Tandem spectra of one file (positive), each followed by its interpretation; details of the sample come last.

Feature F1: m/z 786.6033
184.0734 100
185.0741 14
187.1112 16 C13H15O+
267.2632 12
352.2802 12
541.1218 12
553.9562 13
603.5291 28
604.5323 12
605.5536 39 C42H71NO+•
Annotation?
Lipid: PC 36:2 (C44H84NO8P, [M+H]+). Only the total of carbons and double bonds is known. Eluted at 8.6 min.

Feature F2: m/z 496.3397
98.9884 11
104.1044 20
124.9998 12 C2H6O4P+
184.0733 100
206.9253 10
217.0959 11
233.0556 12 C9H14O5P+
341.0932 10
448.4733 10
478.3238 14 C24H49NO6P+ loss of H2O
Best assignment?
The ion is C24H51NO7P+. Confidence 0.99. Eluted at 8.7 min.

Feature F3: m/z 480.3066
95.0864 10 C7H11+
107.0863 11 C8H11+
139.1132 13
145.0220 11
222.9558 11
339.2891 100 C21H39O3+ loss of C2H8NO4P
340.2886 42
342.0129 13
351.9742 12
374.9263 11
Which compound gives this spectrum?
lysophosphatidylethanolamine; LPE 18:1; C23H46NO7P; [M+H]+. Eluted at 8.7 min.

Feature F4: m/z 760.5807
125.0012 16
135.1211 9
166.0966 10
184.0733 100
185.0702 13
348.1832 10
448.3172 10 C23H47NO5P+
474.4990 12 C33H64N+
630.3887 10
760.5772 13 precursor
Identity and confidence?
Level 3: PC 34:1 | C42H82NO8P | [M+H]+. Eluted at 8.8 min.

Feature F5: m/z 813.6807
107.0846 8 C8H11+
121.1024 10
184.0731 100
185.0733 16
207.9989 8 C5H7NO6P+
421.0587 8
577.2374 9
627.5236 11
629.5491 15
630.5582 9 C37H77NO4P+ loss of C10H17NO2
What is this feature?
SM 42:2;O2, C47H93N2O6P, [M+H]+; sphingomyelin by its class-specific fragments. Only the total of carbons and double bonds is known. Eluted at 8.9 min.

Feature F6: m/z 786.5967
123.1180 7
184.0723 100
185.0779 9
265.2480 6
339.2857 9 C21H39O3+
341.3025 8 C21H41O3+
352.2856 7 C21H38NO3+
603.5339 12 C39H71O4+ loss of C5H14NO4P
604.5417 8
605.5460 41 C39H73O4+ loss of C5H12NO4P
What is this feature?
Lipid: PC 36:2 (C44H84NO8P, [M+H]+). Eluted at 9.5 min.

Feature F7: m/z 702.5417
162.0764 10 C6H12NO4+
184.0732 100
313.2725 10 C19H37O3+
329.9494 10
339.2869 22 C21H39O3+
361.2686 11
381.0204 10
563.5367 10 C37H71O3+ loss of C2H6NO4P
603.5217 12
644.0067 13
Identity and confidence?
Tentative composition C39H77NO7P+. Confidence 0.62. Eluted at 10.3 min.

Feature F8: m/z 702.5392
184.0740 100
265.2515 10 C18H33O+
313.2778 11 C22H35N+•
339.2909 20
340.2930 11
398.0671 10
461.0143 13
563.5363 28 C37H71O3+ loss of C2H6NO4P
603.5169 12
618.8793 11
Identity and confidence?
Tentative composition C39H77NO7P+. Confidence 0.57. Eluted at 10.7 min.

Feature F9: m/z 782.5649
124.9997 7
146.9809 33 C2H5NaO4P+
184.0724 100
577.5138 5
597.4875 7
599.4922 10
723.4876 8 C39H73NaO8P+ loss of C3H9N
724.4965 5
725.5038 7 C39H75NaO8P+ loss of C3H7N
782.5604 13
Best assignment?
The ion is C42H82NNaO8P+. Likely class: Glycerophospholipids. Confidence 0.97. Eluted at 12.1 min.

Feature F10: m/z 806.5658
146.9825 18 C4H4O4P+
184.0730 100
185.0755 9
605.5485 5 C39H73O4+
625.5190 6
626.5193 7
749.5047 8 C43H74O8P+ loss of C3H7N
750.5677 5
751.5211 8 C43H76O8P+ loss of C3H5N
806.5632 10 precursor
Annotation?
C46H81NO8P+; most likely C46H80NO8P as [M+H]+. No structure assigned. Likely class: Glycerophospholipids. Confidence 0.90. Eluted at 12.6 min.

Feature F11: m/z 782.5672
146.9809 12 C2H5NaO4P+
184.0729 100
185.0758 4
723.4890 4 C39H73NaO8P+ loss of C3H9N
782.5647 12 precursor
What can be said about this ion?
The ion is C42H82NNaO8P+. Confidence 0.97. Eluted at 12.6 min.

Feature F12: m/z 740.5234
109.1013 17 C8H13+
146.9816 14
164.0090 12 C4H7NO4P+
184.0727 100
185.0757 12
313.2757 33 C22H35N+•
599.5009 81 C39H67O4+ loss of C2H8NO4P
600.5121 26 C35H71NO4P+ loss of C6H4O4
601.5132 31
603.5291 26
Which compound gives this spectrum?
The ion is C41H75NO8P+. Confidence 0.98. Eluted at 13.1 min.

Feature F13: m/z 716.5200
109.1004 4 C8H13+
184.0725 100
575.5009 24 C37H67O4+ loss of C2H8NO4P
576.4980 14 C36H66NO4+ loss of C3H9O4P
577.5185 17 C37H69O4+ loss of C2H6NO4P
578.5202 6
Identity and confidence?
The ion is C39H75NO8P+. Confidence 1.00. Eluted at 13.2 min.

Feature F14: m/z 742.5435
125.0003 5 C2H6O4P+
184.0728 100
185.0776 9
339.2883 5 C21H39O3+
599.5063 9
601.5150 29 C39H69O4+ loss of C2H8NO4P
602.5208 12
603.5322 24 C39H71O4+ loss of C2H6NO4P
604.5374 9
605.5438 8
What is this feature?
The ion is C41H77NO8P+. Likely class: Glycerophospholipids. Confidence 0.99. Eluted at 13.3 min.

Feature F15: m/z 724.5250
95.0900 19
184.0723 55
185.0762 25
203.1775 16 C15H23+
279.2659 46 C19H35O+
361.2717 100 C23H37O3+
362.2807 59
364.2604 42
365.2646 24 C22H37O4+
721.5850 18
Which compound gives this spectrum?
The ion is C41H75NO7P+. Likely class: Glycerophospholipids. Confidence 1.00. Eluted at 13.3 min.

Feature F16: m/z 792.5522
184.0721 100
185.0775 8
604.5386 9
605.5462 32 C39H73O4+ loss of C6H6NO4P
606.5511 8
607.5566 7
651.5270 10
652.5439 11
653.5424 7
789.6158 8
Which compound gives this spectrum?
The ion is C45H79NO8P+. Confidence 0.97. Eluted at 13.7 min.

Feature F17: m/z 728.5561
184.0704 30
265.2523 10 C18H33O+
337.2729 15 C21H37O3+
339.2889 100 C21H39O3+
340.2940 18
363.2849 11
365.3039 16 C23H41O3+
367.3192 10 C23H43O3+
390.2759 13
587.5374 21 C39H71O3+ loss of C2H8NO4P
Identity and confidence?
The ion is C41H79NO7P+. Likely class: Glycerophospholipids. Confidence 0.98. Eluted at 13.8 min.

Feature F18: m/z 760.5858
183.9918 8
184.0726 100
185.0733 6
186.0782 10
339.2922 15 C24H37N+•
465.3061 6
619.5818 12
621.6204 7 C41H81O3+ loss of CH2NO5P
758.5850 7
760.5910 10
Annotation?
Fragments are those of a phosphatidylcholine. Mass fits PC 34:1, C42H82NO8P, as [M+H]+. Eluted at 14.2 min.

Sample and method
Species named by the depositors: Mus musculus
MS platform: maXis
Preparation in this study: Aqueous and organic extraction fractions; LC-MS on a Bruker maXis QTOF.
Data set: Mouse dataset
